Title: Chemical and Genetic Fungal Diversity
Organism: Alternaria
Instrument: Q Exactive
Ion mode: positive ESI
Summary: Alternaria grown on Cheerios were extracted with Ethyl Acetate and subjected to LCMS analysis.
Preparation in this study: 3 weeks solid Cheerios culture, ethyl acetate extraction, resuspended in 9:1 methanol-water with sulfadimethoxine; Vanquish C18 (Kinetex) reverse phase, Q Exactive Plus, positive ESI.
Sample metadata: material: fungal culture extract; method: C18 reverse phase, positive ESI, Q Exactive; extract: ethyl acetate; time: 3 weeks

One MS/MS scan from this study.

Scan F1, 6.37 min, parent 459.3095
strong (>30%): 459.3102 [precursor] 119.0853 [C9H11+] 69.0698 [C5H9+] 150.0547 83.0854 [C6H11+] 441.3007 [C28H41O4+ (H2O lost)] 95.0853 [C7H11+] 81.0697 [C6H9+]
medium (5-30%): 247.1326 [C15H19O3+] 109.1010 [C8H13+] 107.0855 [C8H11+] 135.0804 [C9H11O+] 132.0439 71.0491 [C4H7O+]

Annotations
F1 (459.3095): The ion is C28H43O5+. Confidence 1.00.
